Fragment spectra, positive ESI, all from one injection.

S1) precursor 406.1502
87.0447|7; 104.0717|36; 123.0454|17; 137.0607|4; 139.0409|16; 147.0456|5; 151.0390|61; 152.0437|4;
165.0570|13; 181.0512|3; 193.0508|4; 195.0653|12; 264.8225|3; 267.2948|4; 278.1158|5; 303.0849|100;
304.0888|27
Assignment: Likely formula C20H23NO8 ([M+H]+, ion C20H24NO8+). Class: Flavonoids. Eluted at 1.1 min.
Annotated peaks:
- 87.0447: C4H7O2+
- 104.0717: C4H10NO2+
- 123.0454: C7H7O2+
- 151.0390: C8H7O3+
- 193.0508: C10H9O4+
- 195.0653: C10H11O4+
- 278.1158: C18H16NO2+
- 303.0849: C16H15O6+
Candidates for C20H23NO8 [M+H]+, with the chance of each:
- O=C(O)CCCNCc1c(O)cc(O)c2c1OC(c1ccc(O)c(O)c1)C(O)C2 (in silico): 0.20
- other: 0.80

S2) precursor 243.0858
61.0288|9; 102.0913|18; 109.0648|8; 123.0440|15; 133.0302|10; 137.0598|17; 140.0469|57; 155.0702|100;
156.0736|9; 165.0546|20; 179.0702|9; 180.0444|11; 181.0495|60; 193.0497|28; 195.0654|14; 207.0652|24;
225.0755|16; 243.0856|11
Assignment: Likely formula C11H14O6 ([M+H]+, ion C11H15O6+). Class: Organooxygen compounds. Eluted at 1.1 min.
Annotated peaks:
- 61.0288: C2H5O2+
- 109.0648: C7H9O+
- 123.0440: C7H7O2+
- 137.0598: C8H9O2+
- 155.0702: C8H11O3+ (C3H4O3 lost)
- 165.0546: C9H9O3+ (C2H6O3 lost)
- 179.0702: C10H11O3+ (CH2O2 + H2O lost)
- 181.0495: C9H9O4+ (C2H6O2 lost)
- 193.0497: C10H9O4+ (CH6O2 lost)
- 195.0654: C10H11O4+ (CH4O2 lost)
- 207.0652: C11H11O4+ (2 H2O lost)
- 225.0755: C11H13O5+ (H2O lost)
- 243.0856: precursor
Candidates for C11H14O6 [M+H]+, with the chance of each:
- 2,3-dihydroxy-1-(4-hydroxy-3,5-dimethoxyphenyl)propan-1-one, COc1cc(C(=O)C(O)CO)cc(OC)c1O: 0.48
- methyl 2-hydroxy-2-(4-hydroxy-3,5-dimethoxyphenyl)acetate, COC(=O)C(O)c1cc(OC)c(O)c(OC)c1: 0.04
- other: 0.48

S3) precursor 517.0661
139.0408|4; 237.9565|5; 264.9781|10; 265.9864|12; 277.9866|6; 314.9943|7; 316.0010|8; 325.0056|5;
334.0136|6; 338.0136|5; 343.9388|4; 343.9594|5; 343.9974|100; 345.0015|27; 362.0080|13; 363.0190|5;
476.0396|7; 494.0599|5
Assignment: No confident match or formula. Eluted at 1.2 min.

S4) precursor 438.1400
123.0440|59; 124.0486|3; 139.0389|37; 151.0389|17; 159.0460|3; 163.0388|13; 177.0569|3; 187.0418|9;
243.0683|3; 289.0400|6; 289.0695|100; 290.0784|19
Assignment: Likely formula C20H20O10 ([M+NH4]+, ion C20H24NO10+). Class: Flavonoids. Eluted at 1.2 min.
Annotated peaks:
- 123.0440: C7H7O2+
- 139.0389: C7H7O3+
- 151.0389: C8H7O3+
- 163.0388: C9H7O3+
- 289.0695: C15H13O6+

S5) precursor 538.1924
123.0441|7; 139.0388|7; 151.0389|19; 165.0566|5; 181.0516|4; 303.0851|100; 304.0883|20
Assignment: Not annotated. Eluted at 1.2 min.

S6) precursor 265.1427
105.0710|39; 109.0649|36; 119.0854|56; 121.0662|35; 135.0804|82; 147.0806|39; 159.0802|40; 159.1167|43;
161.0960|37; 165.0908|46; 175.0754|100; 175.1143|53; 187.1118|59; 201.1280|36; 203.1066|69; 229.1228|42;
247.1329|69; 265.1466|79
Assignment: Unassigned. Eluted at 1.3 min.

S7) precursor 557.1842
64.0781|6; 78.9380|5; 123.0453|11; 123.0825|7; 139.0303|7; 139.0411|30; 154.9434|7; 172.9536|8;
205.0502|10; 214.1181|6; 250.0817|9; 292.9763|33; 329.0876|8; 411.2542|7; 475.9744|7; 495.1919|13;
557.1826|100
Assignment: No annotation. Eluted at 1.3 min.

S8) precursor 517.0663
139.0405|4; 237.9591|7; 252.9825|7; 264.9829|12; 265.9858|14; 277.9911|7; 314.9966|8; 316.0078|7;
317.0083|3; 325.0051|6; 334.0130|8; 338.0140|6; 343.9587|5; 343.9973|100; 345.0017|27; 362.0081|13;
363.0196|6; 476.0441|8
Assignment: Unassigned. Eluted at 1.3 min.

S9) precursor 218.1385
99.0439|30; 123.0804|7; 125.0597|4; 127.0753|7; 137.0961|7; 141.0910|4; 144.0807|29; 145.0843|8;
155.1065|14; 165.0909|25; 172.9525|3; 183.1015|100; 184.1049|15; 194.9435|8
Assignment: Likely formula C10H16O4 ([M+NH4]+, ion C10H20NO4+). Eluted at 1.4 min.
Annotated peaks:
- 99.0439: C5H7O2+
- 127.0753: C7H11O2+ (C3H9NO2 lost)
- 137.0961: C9H13O+ (CH7NO3 lost)
- 141.0910: C8H13O2+ (C2H7NO2 lost)
- 155.1065: C9H15O2+ (CH5NO2 lost)
- 165.0909: C10H13O2+ (2 H2O + NH3 lost)
- 183.1015: C10H15O3+ (H2O + NH3 lost)
Candidates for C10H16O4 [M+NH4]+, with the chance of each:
- 6,9-dioxo-decanoic acid, CC(=O)CCC(=O)CCCCC(=O)O: 0.44
- other: 0.56

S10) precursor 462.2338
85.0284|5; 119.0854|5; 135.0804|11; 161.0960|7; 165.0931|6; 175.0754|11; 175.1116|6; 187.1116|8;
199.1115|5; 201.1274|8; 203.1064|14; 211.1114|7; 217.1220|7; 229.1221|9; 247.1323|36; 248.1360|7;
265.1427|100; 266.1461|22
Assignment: Likely formula C21H32O10 ([M+NH4]+, ion C21H36NO10+). Class: Prenol lipids. Eluted at 1.4 min.
Annotated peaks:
- 85.0284: C4H5O2+
- 119.0854: C9H11+
- 135.0804: C9H11O+
- 161.0960: C11H13O+
- 175.0754: C11H11O2+
- 175.1116: C12H15O+
- 187.1116: C13H15O+
- 199.1115: C14H15O+
- 201.1274: C14H17O+
- 203.1064: C13H15O2+
- 211.1114: C15H15O+
- 217.1220: C14H17O2+
- 229.1221: C15H17O2+
- 247.1323: C15H19O3+
- 265.1427: C15H21O4+
Candidates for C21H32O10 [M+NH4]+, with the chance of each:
- dihydrophaseic acid 4-O-glucoside, CC(C=CC1(O)C2(C)COC1(C)CC(OC1OC(CO)C(O)C(O)C1O)C2)=CC(=O)O: 0.28
- CC1C2(OC3OC(CO)C(O)C(O)C3O)CC34CC(=O)OC3(CC(O)C4C)C1(C)CO2: 0.05
- other: 0.67

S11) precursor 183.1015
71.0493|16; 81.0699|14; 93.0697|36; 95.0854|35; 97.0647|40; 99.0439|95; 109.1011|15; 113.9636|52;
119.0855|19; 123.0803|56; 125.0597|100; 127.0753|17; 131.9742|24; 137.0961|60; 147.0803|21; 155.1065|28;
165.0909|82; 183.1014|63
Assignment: The ion is C10H15O3+. May be an in-source fragment. Eluted at 1.4 min.
Annotated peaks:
- 71.0493: C4H7O+
- 81.0699: C6H9+
- 93.0697: C7H9+ (C3H6O3 lost)
- 95.0854: C7H11+ (C3H4O3 lost)
- 97.0647: C6H9O+ (C4H6O2 lost)
- 99.0439: C5H7O2+ (C5H8O lost)
- 109.1011: C8H13+ (C2H2O3 lost)
- 119.0855: C9H11+ (CH2O2 + H2O lost)
- 125.0597: C7H9O2+ (C3H6O lost)
- 127.0753: C7H11O2+ (C3H4O lost)
- 137.0961: C9H13O+ (CH2O2 lost)
- 147.0803: C10H11O+ (2 H2O lost)
- 155.1065: C9H15O2+ (CO lost)
- 165.0909: C10H13O2+ (H2O lost)
- 183.1014: precursor

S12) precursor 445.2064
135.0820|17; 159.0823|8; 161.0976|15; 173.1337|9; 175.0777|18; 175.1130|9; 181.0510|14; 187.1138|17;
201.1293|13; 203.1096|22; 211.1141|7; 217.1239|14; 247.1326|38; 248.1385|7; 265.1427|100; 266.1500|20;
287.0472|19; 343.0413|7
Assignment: Likely formula C21H32O10 ([M+H]+, ion C21H33O10+). Class: Prenol lipids. Eluted at 1.4 min.
Annotated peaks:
- 135.0820: C9H11O+
- 161.0976: C11H13O+
- 173.1337: C13H17+
- 175.1130: C12H15O+
- 181.0510: C9H9O4+
- 217.1239: C14H17O2+
- 247.1326: C15H19O3+
- 265.1427: C15H21O4+
Candidates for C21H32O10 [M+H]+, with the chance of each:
- dihydrophaseic acid 4-O-glucoside, CC(C=CC1(O)C2(C)COC1(C)CC(OC1OC(CO)C(O)C(O)C1O)C2)=CC(=O)O: 0.46
- CC1C2(OC3OC(CO)C(O)C(O)C3O)CC34CC(=O)OC3(CC(O)C4C)C1(C)CO2: 0.05
- other: 0.49

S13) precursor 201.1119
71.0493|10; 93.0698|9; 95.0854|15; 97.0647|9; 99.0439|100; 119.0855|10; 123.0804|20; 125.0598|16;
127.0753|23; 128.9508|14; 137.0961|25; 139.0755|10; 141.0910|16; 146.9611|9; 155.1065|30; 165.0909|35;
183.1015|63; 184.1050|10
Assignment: The ion is C10H17O4+. Eluted at 1.4 min.
Annotated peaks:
- 71.0493: C4H7O+
- 93.0698: C7H9+
- 95.0854: C7H11+
- 97.0647: C6H9O+
- 99.0439: C5H7O2+
- 119.0855: C9H11+ (CH6O4 lost)
- 125.0598: C7H9O2+ (C3H8O2 lost)
- 127.0753: C7H11O2+ (C3H6O2 lost)
- 137.0961: C9H13O+ (CH2O2 + H2O lost)
- 139.0755: C8H11O2+ (C2H6O2 lost)
- 141.0910: C8H13O2+ (C2H4O2 lost)
- 155.1065: C9H15O2+ (CH2O2 lost)
- 165.0909: C10H13O2+ (2 H2O lost)
- 183.1015: C10H15O3+ (H2O lost)

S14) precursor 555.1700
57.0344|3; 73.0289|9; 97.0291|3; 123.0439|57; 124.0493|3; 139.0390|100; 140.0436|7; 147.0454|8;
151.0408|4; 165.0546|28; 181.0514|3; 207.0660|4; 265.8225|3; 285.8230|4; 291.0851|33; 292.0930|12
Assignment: The ion is C25H31O14+. Class: Flavonoids. Eluted at 1.4 min.
Annotated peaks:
- 73.0289: C3H5O2+
- 123.0439: C7H7O2+
- 139.0390: C7H7O3+
- 147.0454: C9H7O2+
- 165.0546: C9H9O3+
- 291.0851: C15H15O6+

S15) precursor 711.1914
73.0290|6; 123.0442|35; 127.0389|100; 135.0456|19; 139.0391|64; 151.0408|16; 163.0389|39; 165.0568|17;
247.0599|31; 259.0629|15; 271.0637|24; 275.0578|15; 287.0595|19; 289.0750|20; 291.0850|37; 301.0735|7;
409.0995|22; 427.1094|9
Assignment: Likely formula C35H34O16 ([M+H]+, ion C35H35O16+). Class: Flavonoids. Eluted at 1.5 min.
Annotated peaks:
- 73.0290: C3H5O2+
- 123.0442: C7H7O2+
- 127.0389: C6H7O3+
- 139.0391: C7H7O3+
- 163.0389: C9H7O3+
- 247.0599: C13H11O5+
- 271.0637: C8H15O10+
- 287.0595: C8H15O11+
- 289.0750: C8H17O11+
- 291.0850: C15H15O6+
- 409.0995: C15H21O13+
- 427.1094: C15H23O14+
Candidates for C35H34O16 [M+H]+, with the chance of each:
- Oc1cc(O)c2c(c1)OC(c1ccc(O)c(O)c1)C(OC1OCC(O)C(O)C1O)C2c1c(O)cc(O)c2c1OC(c1ccc(O)c(O)c1)C(O)C2 (in silico): 0.16
- Oc1cc(O)c2c(c1)OC(c1ccc(O)c(O)c1)C(O)C2c1c(OC2OCC(O)C(O)C2O)cc(O)c2c1OC(c1ccc(O)c(O)c1)C(O)C2: 0.06
- other: 0.78

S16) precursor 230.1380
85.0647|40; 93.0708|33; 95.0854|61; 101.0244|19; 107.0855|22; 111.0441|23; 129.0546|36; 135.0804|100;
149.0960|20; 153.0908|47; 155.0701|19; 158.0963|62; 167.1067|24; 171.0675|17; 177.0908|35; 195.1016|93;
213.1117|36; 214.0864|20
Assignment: The ion is C11H20NO4+. Eluted at 1.5 min.
Annotated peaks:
- 85.0647: C5H9O+
- 93.0708: C7H9+
- 95.0854: C7H11+
- 101.0244: C4H5O3+
- 107.0855: C8H11+
- 111.0441: C6H7O2+
- 129.0546: C6H9O3+
- 135.0804: C9H11O+ (C2H9NO3 lost)
- 149.0960: C10H13O+ (CH7NO3 lost)
- 153.0908: C9H13O2+ (C2H7NO2 lost)
- 155.0701: C8H11O3+ (C3H9NO lost)
- 158.0963: C11H12N+ (H8O4 lost)
- 167.1067: C10H15O2+ (CH5NO2 lost)
- 177.0908: C11H13O2+ (2 H2O + NH3 lost)
- 195.1016: C11H15O3+ (H2O + NH3 lost)
- 213.1117: C11H17O4+ (NH3 lost)

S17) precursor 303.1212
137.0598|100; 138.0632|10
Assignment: Likely formula C17H18O5 ([M+H]+, ion C17H19O5+). Eluted at 1.6 min.
Annotated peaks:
- 137.0598: C8H9O2+

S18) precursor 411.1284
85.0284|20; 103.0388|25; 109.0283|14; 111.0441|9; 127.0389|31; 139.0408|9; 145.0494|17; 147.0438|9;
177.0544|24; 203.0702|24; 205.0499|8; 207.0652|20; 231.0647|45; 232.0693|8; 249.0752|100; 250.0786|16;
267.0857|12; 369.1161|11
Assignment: The ion is C19H23O10+. Eluted at 1.6 min.
Annotated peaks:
- 85.0284: C4H5O2+
- 103.0388: C4H7O3+
- 109.0283: C6H5O2+
- 111.0441: C6H7O2+
- 127.0389: C6H7O3+
- 145.0494: C6H9O4+
- 147.0438: C9H7O2+
- 177.0544: C10H9O3+
- 203.0702: C12H11O3+
- 205.0499: C11H9O4+
- 207.0652: C11H11O4+
- 231.0647: C13H11O4+
- 249.0752: C13H13O5+
- 267.0857: C13H15O6+
- 369.1161: C17H21O9+ (C2H2O lost)

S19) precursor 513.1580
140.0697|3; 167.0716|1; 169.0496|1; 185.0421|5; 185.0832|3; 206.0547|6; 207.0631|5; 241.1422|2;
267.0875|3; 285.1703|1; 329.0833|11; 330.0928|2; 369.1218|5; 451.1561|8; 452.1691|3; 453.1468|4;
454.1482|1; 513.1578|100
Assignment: Likely formula C21H30O13 ([M+Na]+, ion C21H30NaO13+). Class: Saccharolipids. Eluted at 1.6 min.
Annotated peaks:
- 167.0716: C9H11O3+
- 169.0496: C8H9O4+
- 185.0421: C6H10NaO5+
- 267.0875: C13H15O6+
- 285.1703: C15H25O5+
- 451.1561: C20H28NaO10+ (CH2O3 lost)
- 513.1578: precursor
Candidates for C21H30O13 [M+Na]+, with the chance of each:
- COc1cc(CO)cc(OC)c1OC1OC(COC(=O)CC(C)(O)CC(=O)O)C(O)C(O)C1O (in silico): 0.15
- COc1cc(OC2OC(COC(=O)CC(C)(O)CC(=O)O)C(O)C(O)C2O)cc(OC)c1OC (in silico): 0.06
- other: 0.79

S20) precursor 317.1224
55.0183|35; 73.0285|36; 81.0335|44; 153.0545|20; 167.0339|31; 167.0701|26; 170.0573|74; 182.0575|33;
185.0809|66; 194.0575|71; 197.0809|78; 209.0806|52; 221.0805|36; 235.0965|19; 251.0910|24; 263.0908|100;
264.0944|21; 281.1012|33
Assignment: The ion is C14H21O8+. Eluted at 1.6 min.
Annotated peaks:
- 55.0183: C3H3O+
- 73.0285: C3H5O2+
- 81.0335: C5H5O+
- 153.0545: C8H9O3+
- 167.0339: C8H7O4+
- 167.0701: C9H11O3+
- 185.0809: C9H13O4+
- 197.0809: C10H13O4+
- 209.0806: C11H13O4+
- 221.0805: C12H13O4+ (C2H8O4 lost)
- 235.0965: C13H15O4+ (CH6O4 lost)
- 251.0910: C13H15O5+ (CH6O3 lost)
- 263.0908: C14H15O5+ (3 H2O lost)
- 281.1012: C14H17O6+ (2 H2O lost)

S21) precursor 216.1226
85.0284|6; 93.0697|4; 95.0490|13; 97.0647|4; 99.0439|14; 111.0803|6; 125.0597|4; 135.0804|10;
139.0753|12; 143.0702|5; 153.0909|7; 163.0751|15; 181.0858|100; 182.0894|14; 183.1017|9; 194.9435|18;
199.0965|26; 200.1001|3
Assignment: Likely formula C10H14O4 ([M+NH4]+, ion C10H18NO4+). Eluted at 1.7 min.
Annotated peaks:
- 85.0284: C4H5O2+
- 95.0490: C6H7O+
- 97.0647: C6H9O+
- 99.0439: C5H7O2+
- 111.0803: C7H11O+
- 135.0804: C9H11O+ (CH7NO3 lost)
- 139.0753: C8H11O2+ (C2H7NO2 lost)
- 143.0702: C7H11O3+ (C3H7NO lost)
- 153.0909: C9H13O2+ (CH5NO2 lost)
- 163.0751: C10H11O2+ (2 H2O + NH3 lost)
- 181.0858: C10H13O3+ (H2O + NH3 lost)
- 199.0965: C10H15O4+ (NH3 lost)
Candidates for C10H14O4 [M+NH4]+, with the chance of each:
- 1-(2-methyl-5-oxooxolan-2-yl)pentane-1,4-dione, CC(=O)CCC(=O)C1(C)CCC(=O)O1: 0.15
- 5-methyl-5-[(5-oxooxolan-2-yl)methyl]oxolan-2-one, CC1(CC2CCC(=O)O2)CCC(=O)O1: 0.03
- other: 0.82

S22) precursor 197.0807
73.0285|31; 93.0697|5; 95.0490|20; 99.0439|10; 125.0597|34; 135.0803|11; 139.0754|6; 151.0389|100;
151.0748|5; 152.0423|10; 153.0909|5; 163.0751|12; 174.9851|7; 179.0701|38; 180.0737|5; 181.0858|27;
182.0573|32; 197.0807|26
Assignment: The ion is C10H13O4+. Eluted at 1.7 min.
Annotated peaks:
- 73.0285: C3H5O2+
- 93.0697: C7H9+
- 95.0490: C6H7O+
- 99.0439: C5H7O2+ (C5H6O2 lost)
- 125.0597: C7H9O2+ (C3H4O2 lost)
- 135.0803: C9H11O+ (CH2O3 lost)
- 139.0754: C8H11O2+ (C2H2O2 lost)
- 151.0389: C8H7O3+ (C2H6O lost)
- 151.0748: C9H11O2+ (CH2O2 lost)
- 153.0909: C9H13O2+ (CO2 lost)
- 179.0701: C10H11O3+ (H2O lost)
- 197.0807: precursor

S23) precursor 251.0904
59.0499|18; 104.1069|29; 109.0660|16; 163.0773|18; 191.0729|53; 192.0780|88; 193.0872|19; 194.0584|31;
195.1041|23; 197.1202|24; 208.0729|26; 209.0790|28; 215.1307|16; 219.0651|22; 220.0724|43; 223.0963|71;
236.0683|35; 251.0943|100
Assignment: The ion is C13H15O5+. Eluted at 1.7 min.
Annotated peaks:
- 59.0499: C3H7O+
- 109.0660: C7H9O+
- 193.0872: C11H13O3+ (C2H2O2 lost)
- 209.0790: C11H13O4+ (C2H2O lost)
- 219.0651: C12H11O4+ (CH4O lost)
- 223.0963: C12H15O4+ (CO lost)

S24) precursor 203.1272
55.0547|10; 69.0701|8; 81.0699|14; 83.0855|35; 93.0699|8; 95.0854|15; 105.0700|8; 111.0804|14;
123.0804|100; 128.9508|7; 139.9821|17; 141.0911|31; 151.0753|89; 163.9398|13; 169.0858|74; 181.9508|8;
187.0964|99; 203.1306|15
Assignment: The ion is C10H19O4+. Eluted at 1.7 min.
Annotated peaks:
- 55.0547: C4H7+
- 69.0701: C5H9+
- 81.0699: C6H9+
- 83.0855: C6H11+
- 93.0699: C7H9+
- 95.0854: C7H11+
- 105.0700: C8H9+ (C2H10O4 lost)
- 111.0804: C7H11O+ (C3H8O3 lost)
- 141.0911: C8H13O2+ (C2H6O2 lost)
- 151.0753: C9H11O2+ (CH8O2 lost)
- 169.0858: C9H13O3+ (CH6O lost)
- 187.0964: C9H15O4+ (CH4 lost)

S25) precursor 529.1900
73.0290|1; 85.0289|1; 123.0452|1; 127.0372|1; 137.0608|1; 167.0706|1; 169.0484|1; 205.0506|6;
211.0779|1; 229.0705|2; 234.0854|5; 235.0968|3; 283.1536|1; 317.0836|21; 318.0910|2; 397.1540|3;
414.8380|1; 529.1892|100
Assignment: Likely formula C22H34O13 ([M+Na]+, ion C22H34NaO13+). Eluted at 1.8 min.
Annotated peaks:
- 73.0290: C3H5O2+
- 85.0289: C4H5O2+
- 123.0452: C7H7O2+
- 127.0372: C4H8NaO3+
- 137.0608: C8H9O2+
- 205.0506: C11H9O4+
- 229.0705: C10H13O6+
- 235.0968: C13H15O4+
- 529.1892: precursor

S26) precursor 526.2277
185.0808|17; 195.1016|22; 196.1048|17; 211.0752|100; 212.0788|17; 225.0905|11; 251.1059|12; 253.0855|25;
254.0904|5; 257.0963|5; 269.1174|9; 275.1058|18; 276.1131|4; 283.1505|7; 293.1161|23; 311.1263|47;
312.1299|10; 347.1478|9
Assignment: Likely formula C25H32O11 ([M+NH4]+, ion C25H36NO11+). Eluted at 1.8 min.
Annotated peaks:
- 185.0808: C9H13O4+
- 195.1016: C11H15O3+
- 211.0752: C14H11O2+
- 225.0905: C15H13O2+
- 251.1059: C17H15O2+
- 253.0855: C16H13O3+
- 257.0963: C19H13O+
- 269.1174: C17H17O3+
- 275.1058: C19H15O2+
- 283.1505: C22H19+
- 347.1478: C19H23O6+

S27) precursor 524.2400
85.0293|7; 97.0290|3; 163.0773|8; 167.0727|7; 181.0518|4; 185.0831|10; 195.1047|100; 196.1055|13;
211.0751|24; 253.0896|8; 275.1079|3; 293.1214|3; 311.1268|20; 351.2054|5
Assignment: Unknown. Eluted at 1.8 min.

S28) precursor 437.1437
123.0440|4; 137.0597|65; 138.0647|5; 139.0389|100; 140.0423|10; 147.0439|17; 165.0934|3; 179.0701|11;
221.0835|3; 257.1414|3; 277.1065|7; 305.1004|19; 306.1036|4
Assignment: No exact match. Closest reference: a known compound, OCC1OC(Oc2cc(O)c3c(c2)OC(c2ccc(O)c(O)c2)C(O)C3)C(O)C1O ([M+H]+ 423.1286), shifted by +14.0157 (+CH2). So [M+H]+ of C21H24O10. Likely change: one more CH2 (methylated form or homolog). Treat the relationship as a lead only. Eluted at 1.8 min.
Annotated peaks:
- 123.0440: C7H7O2+
- 137.0597: C8H9O2+
- 139.0389: C7H7O3+
- 147.0439: C9H7O2+
- 179.0701: C10H11O3+
- 305.1004: C16H17O6+

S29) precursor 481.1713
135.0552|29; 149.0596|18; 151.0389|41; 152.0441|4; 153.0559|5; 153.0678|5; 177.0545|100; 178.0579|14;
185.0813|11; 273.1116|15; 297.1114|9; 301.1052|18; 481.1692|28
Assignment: Likely formula C23H28O11 ([M+H]+, ion C23H29O11+). Eluted at 1.8 min.
Annotated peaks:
- 149.0596: C9H9O2+
- 151.0389: C8H7O3+
- 153.0559: C8H9O3+
- 177.0545: C10H9O3+
- 185.0813: C9H13O4+
- 273.1116: C16H17O4+
- 297.1114: C18H17O4+
- 301.1052: C17H17O5+
- 481.1692: precursor

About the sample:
Species: Homo sapiens
Mass spectrometer: Q Exactive
Preparation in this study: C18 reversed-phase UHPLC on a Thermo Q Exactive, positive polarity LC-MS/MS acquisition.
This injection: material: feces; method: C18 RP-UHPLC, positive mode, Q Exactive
Dataset: ONR HumanStudy
Tags: Sleep
Repository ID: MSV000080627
